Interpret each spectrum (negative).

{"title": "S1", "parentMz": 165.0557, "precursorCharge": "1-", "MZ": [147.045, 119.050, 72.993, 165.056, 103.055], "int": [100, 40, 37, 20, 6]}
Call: [M-H]-, C9H10O3, O=C(O)C(O)Cc1ccccc1, 3-phenyllactic acid [level 2] The isomer Tropic acid (O=C(O)C(CO)c1ccccc1) fits about as well.
Peak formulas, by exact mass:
m/z 72.993 C2HO3- loss of C7H8
m/z 103.055 C8H7- loss of CH2O3
m/z 119.050 C8H7O- loss of CH2O2
m/z 147.045 C9H7O2- loss of H2O
m/z 165.056 C9H9O3- precursor

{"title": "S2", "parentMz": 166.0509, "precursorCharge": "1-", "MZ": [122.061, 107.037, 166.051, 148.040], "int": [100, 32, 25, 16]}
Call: Likely formula C8H9NO3 ([M-H]-, ion C8H8NO3-). Confidence 0.99.
Peak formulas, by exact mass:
m/z 107.037 C6H5NO-•
m/z 122.061 C7H8NO- loss of CO2
m/z 148.040 C8H6NO2- loss of H2O
m/z 166.051 C8H8NO3- precursor

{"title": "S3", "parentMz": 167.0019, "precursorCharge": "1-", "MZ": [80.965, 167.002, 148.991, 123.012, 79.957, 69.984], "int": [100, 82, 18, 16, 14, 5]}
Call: Likely formula C4H8O5S ([M-H]-, ion C4H7O5S-). Confidence 0.97.
Ranked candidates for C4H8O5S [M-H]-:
1,4-dihydroxybut-2-ene-2-sulfonic acid, O=S(=O)(O)C(=CCO)CO, p=14%
4-hydroxy-3-oxobutane-1-sulfonic acid, O=C(CO)CCS(=O)(=O)O, p=9%
4-sulfobutanoic acid, O=C(O)CCCS(=O)(=O)O, p=7%
something else, p=70%
Peak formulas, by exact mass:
m/z 80.965 HO3S- loss of C4H6O2
m/z 123.012 C3H7O3S- loss of CO2
m/z 148.991 C4H5O4S- loss of H2O
m/z 167.002 C4H7O5S- precursor

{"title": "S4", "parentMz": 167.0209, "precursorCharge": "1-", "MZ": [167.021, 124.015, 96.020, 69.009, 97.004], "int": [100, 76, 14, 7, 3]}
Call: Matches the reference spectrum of Uric acid. Formula C5H4N4O3, ion [M-H]-, structure O=c1[nH]c(=O)c2[nH]c(=O)[nH]c2[nH]1.
Peak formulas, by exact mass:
m/z 69.009 C2HN2O- loss of C3H2N2O2
m/z 96.020 C3H2N3O- loss of C2HNO2
m/z 97.004 C3HN2O2- loss of C2H2N2O
m/z 124.015 C4H2N3O2- loss of HNCO
m/z 167.021 C5H3N4O3- precursor

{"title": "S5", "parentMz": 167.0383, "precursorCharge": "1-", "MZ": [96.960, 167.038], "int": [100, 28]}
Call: Likely formula C5H12O4S ([M-H]-, ion C5H11O4S-). Likely class: Organic sulfuric acids and derivatives. Confidence 0.94.
Peak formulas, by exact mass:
m/z 96.960 HO4S- loss of C5H10
m/z 167.038 C5H11O4S- precursor

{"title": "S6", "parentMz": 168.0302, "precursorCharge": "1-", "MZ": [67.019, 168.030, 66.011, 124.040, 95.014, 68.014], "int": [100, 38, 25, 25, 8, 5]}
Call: C7H7NO4, seen as [M-H]-. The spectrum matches N-(2-furoyl)glycine, O=C(O)CNC(=O)c1ccco1 (MSI level 2). Class: Organic acids and derivatives / Carboxylic acids and derivatives.
Peak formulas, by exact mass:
m/z 66.011 C4H2O-•
m/z 67.019 C4H3O- (piece *c1ccco1)
m/z 95.014 C5H3O2- (piece *C(=O)c1ccco1)
m/z 124.040 C6H6NO2- loss of CO2
m/z 168.030 C7H6NO4- precursor

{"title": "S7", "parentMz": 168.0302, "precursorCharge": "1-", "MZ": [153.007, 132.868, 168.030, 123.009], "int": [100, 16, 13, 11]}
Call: Likely formula C7H7NO4 ([M-H]-, ion C7H6NO4-). Confidence 1.00.
Ranked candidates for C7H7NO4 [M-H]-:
2-Methoxy-4-nitrophenol, COc1cc([N+](=O)[O-])ccc1O, p=13%
2-Methoxy-5-nitrophenol, COc1ccc([N+](=O)[O-])cc1O, p=12%
4-methoxy-2-nitrophenol, COc1ccc(O)c([N+](=O)[O-])c1, p=3%
something else, p=72%

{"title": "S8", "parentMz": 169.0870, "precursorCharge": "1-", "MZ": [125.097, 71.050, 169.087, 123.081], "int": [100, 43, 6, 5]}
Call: Formula C9H14O3 ([M-H]-), rings plus double bonds: 3. No structure assigned.
Peak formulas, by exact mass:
m/z 71.050 C4H7O- loss of C5H6O2
m/z 123.081 C8H11O- loss of CH2O2
m/z 125.097 C8H13O- loss of CO2
m/z 169.087 C9H13O3- precursor

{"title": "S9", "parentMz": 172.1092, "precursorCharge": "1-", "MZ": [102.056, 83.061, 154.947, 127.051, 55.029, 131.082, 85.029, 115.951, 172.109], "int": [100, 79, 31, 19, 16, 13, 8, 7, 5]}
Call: Likely formula C7H15N3O2 ([M-H]-, ion C7H14N3O2-). Likely class: Carboxylic acids and derivatives. Confidence 0.94.
Peak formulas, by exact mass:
m/z 55.029 C2H3N2-
m/z 83.061 C4H7N2- loss of C3H7NO2
m/z 85.029 C4H5O2- loss of C3H9N3
m/z 102.056 C4H8NO2- loss of C3H6N2
m/z 127.051 C5H7N2O2- loss of C2H7N
m/z 131.082 C5H11N2O2- loss of C2H3N
m/z 172.109 C7H14N3O2- precursor

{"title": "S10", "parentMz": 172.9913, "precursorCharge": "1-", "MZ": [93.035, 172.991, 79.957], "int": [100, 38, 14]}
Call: C6H6O4S, seen as [M-H]-; assigned to Phenylsulfate, O=S(=O)(O)Oc1ccccc1. Likely class: Organic sulfuric acids and derivatives. Confidence 0.94.
Ranked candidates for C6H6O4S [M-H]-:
Phenylsulfate, O=S(=O)(O)Oc1ccccc1, p=94%
something else, p=6%
Peak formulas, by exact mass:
m/z 93.035 C6H5O- (piece *Oc1ccccc1)
m/z 172.991 C6H5O4S- precursor

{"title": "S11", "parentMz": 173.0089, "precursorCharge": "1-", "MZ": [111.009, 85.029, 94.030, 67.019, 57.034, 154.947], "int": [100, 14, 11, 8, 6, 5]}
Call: Likely formula C6H6O6 ([M-H]-, ion C6H5O6-). Likely class: Carboxylic acids and derivatives. Confidence 0.93.
Ranked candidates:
4-hydroxy-2,6-dioxooxane-4-carboxylic acid, O=C1CC(O)(C(=O)O)CC(=O)O1 as [M-H]- (in silico), p=9%
Citric acid, O=C(O)CC(O)(CC(=O)O)C(=O)O as [M-H-H2O]-, p=8%
5-oxooxolane-2,3-dicarboxylic acid, O=C1CC(C(=O)O)C(C(=O)O)O1 as [M-H]-, p=8%
Aconitic acid, O=C(O)C=C(CC(=O)O)C(=O)O as [M-H]-, p=7%
2-(3-hydroxy-2,5-dioxooxolan-3-yl)acetic acid, O=C(O)CC1(O)CC(=O)OC1=O as [M-H]- (in silico), p=3%
something else, p=65%
Peak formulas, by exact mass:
m/z 57.034 C3H5O-
m/z 67.019 C4H3O-
m/z 85.029 C4H5O2- loss of C2O4
m/z 111.009 C5H3O3- loss of CH2O3

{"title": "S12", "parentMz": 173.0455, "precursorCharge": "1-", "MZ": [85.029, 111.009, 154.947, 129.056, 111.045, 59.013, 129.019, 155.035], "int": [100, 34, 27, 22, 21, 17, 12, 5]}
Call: Likely formula C7H10O5 ([M-H]-, ion C7H9O5-). Confidence 0.95.
Peak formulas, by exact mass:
m/z 59.013 C2H3O2-
m/z 85.029 C4H5O2- loss of C3H4O3
m/z 111.009 C5H3O3- loss of C2H6O2
m/z 111.045 C6H7O2- loss of CH2O3
m/z 129.019 C5H5O4- loss of C2H4O
m/z 129.056 C6H9O3- loss of CO2
m/z 155.035 C7H7O4- loss of H2O

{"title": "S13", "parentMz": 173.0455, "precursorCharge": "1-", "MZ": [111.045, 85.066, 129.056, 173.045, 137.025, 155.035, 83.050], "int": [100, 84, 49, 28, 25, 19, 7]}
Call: Likely formula C7H10O5 ([M-H]-, ion C7H9O5-). Confidence 0.99.
Ranked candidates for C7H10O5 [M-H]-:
4-oxoheptanedioic acid, O=C(O)CCC(=O)CCC(=O)O, p=34%
2-Oxoheptanedioic acid, O=C(O)CCCCC(=O)C(=O)O, p=9%
O=CC(CCC(=O)O)CC(=O)O (in silico), p=7%
2-(3-oxopropyl)butanedioic acid, O=CCCC(CC(=O)O)C(=O)O, p=3%
something else, p=47%
Peak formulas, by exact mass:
m/z 83.050 C5H7O- loss of C2H2O4
m/z 85.066 C5H9O- loss of C2O4
m/z 111.045 C6H7O2- loss of CH2O3
m/z 129.056 C6H9O3- loss of CO2
m/z 137.025 C7H5O3- loss of 2 H2O
m/z 155.035 C7H7O4- loss of H2O
m/z 173.045 C7H9O5- precursor

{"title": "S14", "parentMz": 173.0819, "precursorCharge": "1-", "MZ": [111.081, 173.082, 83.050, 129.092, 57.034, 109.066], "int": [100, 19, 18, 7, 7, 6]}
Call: Level 2: Suberic acid | C8H14O4 | [M-H]- | C(CCCCC(=O)O)CC(=O)O Shorthand FA 8:1;O2. Compound class: Lipids and lipid-like molecules > Fatty Acyls. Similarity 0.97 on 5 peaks.
Peak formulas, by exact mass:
m/z 57.034 C3H5O-
m/z 83.050 C5H7O- loss of C3H6O3
m/z 109.066 C7H9O- loss of CH2O2 + H2O
m/z 111.081 C7H11O- loss of CH2O3
m/z 129.092 C7H13O2- loss of CO2
m/z 173.082 C8H13O4- precursor

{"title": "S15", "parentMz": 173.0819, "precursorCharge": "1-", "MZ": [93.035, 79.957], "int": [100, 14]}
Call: Composition C8H13O4-; not identified further. Confidence 1.00.
Peak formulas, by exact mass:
m/z 93.035 C6H5O- loss of C2H8O3

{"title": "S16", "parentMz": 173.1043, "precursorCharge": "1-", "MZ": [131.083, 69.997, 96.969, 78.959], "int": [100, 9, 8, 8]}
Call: Likely formula C6H14N4O2 ([M-H]-, ion C6H13N4O2-). Likely class: Carboxylic acids and derivatives. Confidence 0.96.
Ranked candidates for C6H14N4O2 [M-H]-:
Arginine, NC(N)=NCCCC(N)C(=O)O, p=43%
3-amino-5-(diaminomethylideneamino)pentanoic acid, N=C(N)NCCC(N)CC(=O)O, p=4%
2-amino-4-[carbamimidoyl(methyl)amino]butanoic acid, CN(CCC(N)C(=O)O)C(=N)N, p=3%
something else, p=50%
Peak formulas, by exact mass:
m/z 131.083 C5H11N2O2- loss of CH2N2

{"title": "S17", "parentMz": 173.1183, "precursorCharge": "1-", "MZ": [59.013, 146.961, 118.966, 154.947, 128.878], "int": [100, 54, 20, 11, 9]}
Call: Likely formula C9H18O3 ([M-H]-, ion C9H17O3-). Confidence 0.98.
Peak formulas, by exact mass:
m/z 59.013 C2H3O2-

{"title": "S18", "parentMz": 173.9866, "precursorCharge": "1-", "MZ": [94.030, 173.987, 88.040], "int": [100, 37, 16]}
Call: Likely formula C5H5NO4S ([M-H]-, ion C5H4NO4S-). Confidence 0.99.
Peak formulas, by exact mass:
m/z 94.030 C5H4NO- loss of SO3
m/z 173.987 C5H4NO4S- precursor

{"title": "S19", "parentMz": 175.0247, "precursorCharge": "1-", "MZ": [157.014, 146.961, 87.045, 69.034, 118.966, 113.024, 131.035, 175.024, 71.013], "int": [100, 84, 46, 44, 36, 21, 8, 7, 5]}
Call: [M-H]- of Tricarballylic acid (C6H8O6); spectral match. O=C(O)CC(CC(=O)O)C(=O)O. (Organic acids and derivatives / Carboxylic acids and derivatives). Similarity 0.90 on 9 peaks.
Peak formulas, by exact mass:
m/z 69.034 C4H5O-
m/z 71.013 C3H3O2-
m/z 87.045 C4H7O2- loss of C2O4
m/z 113.024 C5H5O3- loss of CH2O3
m/z 131.035 C5H7O4- loss of CO2
m/z 157.014 C6H5O5- loss of H2O
m/z 175.024 C6H7O6- precursor

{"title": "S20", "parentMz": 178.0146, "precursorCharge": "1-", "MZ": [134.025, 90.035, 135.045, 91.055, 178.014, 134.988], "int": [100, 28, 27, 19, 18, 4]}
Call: Likely formula C8H5NO4 ([M-H]-, ion C8H4NO4-). Confidence 0.96.
Ranked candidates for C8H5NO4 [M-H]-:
2-oxo-3H-1,3-benzoxazole-6-carboxylic acid, O=C(O)c1ccc2[nH]c(=O)oc2c1, p=20%
something else, p=80%
Peak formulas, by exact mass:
m/z 90.035 C6H4N- loss of C2O4
m/z 134.025 C7H4NO2- loss of CO2
m/z 178.014 C8H4NO4- precursor

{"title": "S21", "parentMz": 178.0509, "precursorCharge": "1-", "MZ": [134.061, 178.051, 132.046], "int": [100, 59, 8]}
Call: Composition C9H8NO3-; not identified further. Confidence 1.00.
Peak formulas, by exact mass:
m/z 132.046 C8H6NO- loss of CH2O2
m/z 134.061 C8H8NO- loss of CO2
m/z 178.051 C9H8NO3- precursor

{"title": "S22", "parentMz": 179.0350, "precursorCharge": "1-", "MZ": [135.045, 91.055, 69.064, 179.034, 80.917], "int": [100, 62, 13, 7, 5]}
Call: Likely formula C9H8O4 ([M-H]-, ion C9H7O4-). Confidence 0.97.
Ranked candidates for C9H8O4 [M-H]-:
4-(carboxymethyl)benzoic acid, O=C(O)Cc1ccc(C(=O)O)cc1, p=5%
Homophthalic acid, O=C(O)Cc1ccccc1C(=O)O, p=5%
something else, p=90%
Peak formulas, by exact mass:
m/z 91.055 C7H7- loss of C2O4
m/z 135.045 C8H7O2- loss of CO2
m/z 179.034 C9H7O4- precursor

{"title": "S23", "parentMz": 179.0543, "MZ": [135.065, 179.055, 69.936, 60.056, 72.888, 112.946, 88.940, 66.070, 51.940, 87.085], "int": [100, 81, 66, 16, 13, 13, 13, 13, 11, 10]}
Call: Not annotated.

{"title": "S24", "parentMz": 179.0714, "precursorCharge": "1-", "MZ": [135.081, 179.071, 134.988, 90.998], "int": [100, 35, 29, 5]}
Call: Likely formula C10H12O3 ([M-H]-, ion C10H11O3-). Confidence 0.97.
Peak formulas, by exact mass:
m/z 135.081 C9H11O- loss of CO2
m/z 179.071 C10H11O3- precursor

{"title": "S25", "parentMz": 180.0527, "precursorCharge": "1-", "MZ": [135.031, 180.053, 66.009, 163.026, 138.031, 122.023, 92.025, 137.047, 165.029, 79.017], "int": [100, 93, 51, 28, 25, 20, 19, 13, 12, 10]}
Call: Likely formula C6H7N5O2 ([M-H]-, ion C6H6N5O2-). Likely class: Imidazopyrimidines. Confidence 0.98.
Ranked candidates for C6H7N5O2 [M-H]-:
2-imino-7-methyl-3H-purine-6,8-diol, Cn1c(=O)[nH]c2[nH]c(N)nc(=O)c21, p=18%
2-amino-9-methyl-1,7-dihydropurine-6,8-dione, Cn1c(=O)[nH]c2c(=O)[nH]c(N)nc21, p=5%
something else, p=77%
Peak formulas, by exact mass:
m/z 79.017 C3HN3-•
m/z 92.025 C4H2N3- loss of C2H4N2O2
m/z 122.023 C4H2N4O-•
m/z 135.031 C5H3N4O- loss of CH3NO
m/z 137.047 C5H5N4O- loss of HNCO
m/z 138.031 C5H4N3O2- loss of CH2N2
m/z 165.029 C5H3N5O2-•
m/z 180.053 C6H6N5O2- precursor

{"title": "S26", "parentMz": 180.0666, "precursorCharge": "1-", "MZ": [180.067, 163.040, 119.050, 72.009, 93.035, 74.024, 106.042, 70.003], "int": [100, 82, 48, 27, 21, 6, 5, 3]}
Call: Tyrosine, C9H11NO3, [M-H]-, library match (level 2). SMILES NC(Cc1ccc(O)cc1)C(=O)O. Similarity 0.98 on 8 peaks.
Peak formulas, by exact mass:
m/z 72.009 C2H2NO2-
m/z 74.024 C2H4NO2- glycinate
m/z 93.035 C6H5O- (piece *c1ccc(O)cc1)
m/z 119.050 C8H7O- loss of CH3NO2
m/z 163.040 C9H7O3- loss of NH3
m/z 180.067 C9H10NO3- precursor

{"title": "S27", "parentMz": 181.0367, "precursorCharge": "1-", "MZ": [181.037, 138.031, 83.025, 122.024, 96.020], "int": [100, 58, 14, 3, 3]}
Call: Level 2: 1-methyluric acid | C6H6N4O3 | [M-H]- | Cn1c(O)nc2[nH]c(O)nc2c1=O.
Peak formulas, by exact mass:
m/z 83.025 C3H3N2O- loss of C3H2N2O2
m/z 96.020 C3H2N3O- loss of C3H3NO2
m/z 138.031 C5H4N3O2- loss of HNCO
m/z 181.037 C6H5N4O3- precursor

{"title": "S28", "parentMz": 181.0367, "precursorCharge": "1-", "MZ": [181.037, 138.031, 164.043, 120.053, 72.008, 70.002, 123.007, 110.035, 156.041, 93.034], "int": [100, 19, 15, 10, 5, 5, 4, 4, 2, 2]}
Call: Likely formula C6H6N4O3 ([M-H]-, ion C6H5N4O3-). Confidence 0.94.
Ranked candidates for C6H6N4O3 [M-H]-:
9-Methyluric acid, Cn1c(=O)[nH]c2c(=O)[nH]c(=O)[nH]c21, p=13%
1-methyluric acid, Cn1c(=O)[nH]c2[nH]c(=O)[nH]c2c1=O, p=6%
something else, p=81%
Peak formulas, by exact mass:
m/z 72.008 C2H2NO2-
m/z 110.035 C4H4N3O- loss of C2HNO2
m/z 123.007 C4HN3O2-•
m/z 138.031 C5H4N3O2- loss of HNCO
m/z 181.037 C6H5N4O3- precursor

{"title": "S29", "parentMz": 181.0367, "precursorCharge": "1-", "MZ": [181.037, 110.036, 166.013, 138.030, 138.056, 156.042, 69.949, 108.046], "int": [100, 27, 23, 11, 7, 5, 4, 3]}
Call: Likely formula C6H6N4O3 ([M-H]-, ion C6H5N4O3-). Likely class: Imidazopyrimidines. Confidence 0.96.
Ranked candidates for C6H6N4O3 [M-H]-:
7-Methyluric acid, Cn1c(=O)[nH]c2[nH]c(=O)[nH]c(=O)c21, p=30%
9-Methyluric acid, Cn1c(=O)[nH]c2c(=O)[nH]c(=O)[nH]c21, p=16%
3-hydroxy-9-methylpurine-2,6-dione, Cn1cnc2c(=O)[nH]c(=O)n(O)c21, p=7%
5-methyl-3,7-dihydropurine-2,6,8-trione, CC12NC(=O)N=C1NC(=O)NC2=O, p=4%
3-hydroxy-7-methylpurine-2,6-dione, Cn1cnc2c1c(=O)[nH]c(=O)n2O, p=4%
something else, p=39%
Peak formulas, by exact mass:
m/z 110.036 C4H4N3O- loss of C2HNO2
m/z 138.030 C5H4N3O2- loss of HNCO
m/z 181.037 C6H5N4O3- precursor

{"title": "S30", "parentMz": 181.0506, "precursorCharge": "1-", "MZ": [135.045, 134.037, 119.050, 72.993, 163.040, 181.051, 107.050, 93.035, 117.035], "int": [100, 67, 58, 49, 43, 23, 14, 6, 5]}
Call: Putatively Hydroxyphenyllactic acid (C9H10O4, [M-H]-): O=C(O)C(O)Cc1ccc(O)cc1 The spectrum does not separate it from 4-Hydroxyphenyllactic acid (CC(O)(C(=O)O)c1ccc(O)cc1). Belongs to Phenylpropanoic acids. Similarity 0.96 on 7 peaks.
Peak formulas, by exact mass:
m/z 72.993 C2HO3-
m/z 93.035 C6H5O- loss of C3H4O3
m/z 107.050 C7H7O- loss of C2H2O3
m/z 117.035 C8H5O- loss of CH2O2 + H2O
m/z 119.050 C8H7O- loss of CH2O3
m/z 134.037 C8H6O2-•
m/z 135.045 C8H7O2- loss of CH2O2
m/z 163.040 C9H7O3- loss of H2O
m/z 181.051 C9H9O4- precursor

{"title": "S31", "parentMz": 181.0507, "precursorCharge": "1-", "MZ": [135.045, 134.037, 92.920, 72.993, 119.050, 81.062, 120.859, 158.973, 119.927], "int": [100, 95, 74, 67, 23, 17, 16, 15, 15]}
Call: Composition C9H9O4-; not identified further. Confidence 1.00.
Peak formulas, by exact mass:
m/z 72.993 C2HO3-
m/z 119.050 C8H7O- loss of CH2O3
m/z 134.037 C8H6O2-•
m/z 135.045 C8H7O2- loss of CH2O2

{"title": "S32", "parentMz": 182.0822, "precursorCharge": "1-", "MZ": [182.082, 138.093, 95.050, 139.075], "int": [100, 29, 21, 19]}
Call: Likely formula C9H13NO3 ([M-H]-, ion C9H12NO3-). Confidence 0.90.
Peak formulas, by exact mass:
m/z 95.050 C6H7O- loss of C3H5NO2
m/z 138.093 C8H12NO- loss of CO2
m/z 139.075 C8H11O2- loss of HNCO
m/z 182.082 C9H12NO3- precursor

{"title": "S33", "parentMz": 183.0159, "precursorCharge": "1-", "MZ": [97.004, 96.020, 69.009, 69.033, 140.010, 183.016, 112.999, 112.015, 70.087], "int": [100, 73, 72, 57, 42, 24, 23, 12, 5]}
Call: Likely formula C5H4N4O4 ([M-H]-, ion C5H3N4O4-). Confidence 0.98.
Ranked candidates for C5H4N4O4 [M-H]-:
5-Hydroxyisourate, O=C1N=C(O)C2(O)NC(O)=NC2=N1, p=30%
1,3,6,8-Tetraazaspiro[4.4]nonane-2,4,7,9-tetrone, O=C1NC(=O)C2(N1)NC(=O)NC2=O, p=16%
1-hydroxy-7,9-dihydro-3H-purine-2,6,8-trione, O=c1[nH]c2[nH]c(=O)n(O)c(=O)c2[nH]1, p=9%
O=C1NC(=O)C23NC(=O)NC2(N1)O3, p=7%
8,8-dihydroxy-3H-purine-2,6-dione, O=c1[nH]c(=O)c2c([nH]1)=NC(O)(O)N=2, p=6%
something else, p=32%
Peak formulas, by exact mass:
m/z 69.009 C2HN2O-
m/z 96.020 C3H2N3O- loss of C2HNO3
m/z 97.004 C3HN2O2- loss of C2H2N2O2
m/z 112.015 C3H2N3O2- loss of C2HNO2
m/z 112.999 C3HN2O3- loss of C2H2N2O
m/z 140.010 C4H2N3O3- loss of HNCO
m/z 183.016 C5H3N4O4- precursor

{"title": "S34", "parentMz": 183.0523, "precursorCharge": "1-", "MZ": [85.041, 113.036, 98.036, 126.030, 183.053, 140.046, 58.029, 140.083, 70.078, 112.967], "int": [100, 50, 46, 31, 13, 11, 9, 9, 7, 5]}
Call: Likely formula C6H8N4O3 ([M-H]-, ion C6H7N4O3-). Likely class: Diazines. Confidence 0.98.
Ranked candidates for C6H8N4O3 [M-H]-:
N-(6-amino-1-methyl-2,4-dioxopyrimidin-5-yl)formamide, Cn1c(N)c(NC=O)c(=O)[nH]c1=O, p=25%
N-(6-amino-3-methyl-2,4-dioxo-1H-pyrimidin-5-yl)formamide, Cn1c(=O)[nH]c(N)c(NC=O)c1=O, p=7%
2-hydroxy-1-methyl-2,3,7,9-tetrahydropurine-6,8-dione, CN1C(=O)c2[nH]c(=O)[nH]c2NC1O, p=4%
N-(6-amino-2,4-dioxo-1H-pyrimidin-5-yl)acetamide, CC(=O)Nc1c(N)[nH]c(=O)[nH]c1=O, p=4%
something else, p=60%
Peak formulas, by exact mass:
m/z 58.029 C2H4NO-
m/z 85.041 C3H5N2O- loss of C3H2N2O2
m/z 98.036 C3H4N3O- loss of C3H3NO2
m/z 113.036 C4H5N2O2- loss of C2H2N2O
m/z 126.030 C4H4N3O2- loss of C2H3NO
m/z 140.046 C5H6N3O2- loss of HNCO
m/z 183.053 C6H7N4O3- precursor

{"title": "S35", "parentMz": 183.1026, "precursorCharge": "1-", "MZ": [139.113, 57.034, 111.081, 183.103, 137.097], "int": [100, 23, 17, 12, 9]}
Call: Composition C10H15O3-; not identified further. Confidence 1.00.
Peak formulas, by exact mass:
m/z 57.034 C3H5O-
m/z 111.081 C7H11O- loss of C3H4O2
m/z 137.097 C9H13O- loss of CH2O2
m/z 139.113 C9H15O- loss of CO2
m/z 183.103 C10H15O3- precursor

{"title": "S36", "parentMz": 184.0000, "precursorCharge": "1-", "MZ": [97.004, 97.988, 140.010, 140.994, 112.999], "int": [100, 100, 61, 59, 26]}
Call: Likely formula C5H3N3O5 ([M-H]-, ion C5H2N3O5-). Confidence 0.98.
Ranked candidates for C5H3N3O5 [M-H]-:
O=C=NC1(O)C(=O)NC(=O)NC1=O (in silico), p=7%
O=C1NC(=O)C2(N1)OC(=O)NC2=O (in silico), p=3%
something else, p=90%
Peak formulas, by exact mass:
m/z 97.004 C3HN2O2- loss of C2HNO3
m/z 97.988 C3NO3- loss of C2H2N2O2
m/z 112.999 C3HN2O3- loss of C2HNO2
m/z 140.010 C4H2N3O3- loss of CO2
m/z 140.994 C4HN2O4- loss of HNCO

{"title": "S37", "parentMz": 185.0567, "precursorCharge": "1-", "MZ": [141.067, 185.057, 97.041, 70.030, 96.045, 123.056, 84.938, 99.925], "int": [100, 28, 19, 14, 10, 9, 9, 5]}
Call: Likely formula C7H10N2O4 ([M-H]-, ion C7H9N2O4-). Confidence 0.89.
Ranked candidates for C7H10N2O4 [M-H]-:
O=C(O)CCC1NC(=O)CNC1=O, p=51%
aspartyl-alanyl-diketopiperazine, CC1NC(=O)C(CC(=O)O)NC1=O, p=13%
O=C(O)CCC1NCC(=O)NC1=O (in silico), p=3%
something else, p=33%
Peak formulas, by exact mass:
m/z 70.030 C3H4NO-
m/z 96.045 C5H6NO- loss of C2H3NO3
m/z 97.041 C4H5N2O- loss of C3H4O3
m/z 123.056 C6H7N2O- loss of CH2O3
m/z 141.067 C6H9N2O2- loss of CO2
m/z 185.057 C7H9N2O4- precursor

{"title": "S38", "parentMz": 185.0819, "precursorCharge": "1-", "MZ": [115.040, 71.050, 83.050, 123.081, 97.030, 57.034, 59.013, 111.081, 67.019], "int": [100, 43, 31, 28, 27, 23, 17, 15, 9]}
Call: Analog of 4,6-dioxoheptanoic acid (CC(=O)CC(=O)CCC(=O)O); mass difference +28.0313, +C2H4. (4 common, 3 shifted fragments) That gives C9H14O4 ([M-H]-). The scaffold is a hypothesis. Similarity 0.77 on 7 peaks.
Peak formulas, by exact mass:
m/z 57.034 C3H5O-
m/z 71.050 C4H7O-
m/z 83.050 C5H7O-
m/z 97.030 C5H5O2- loss of C4H8O2
m/z 115.040 C5H7O3- loss of C4H6O
m/z 123.081 C8H11O- loss of CH2O3
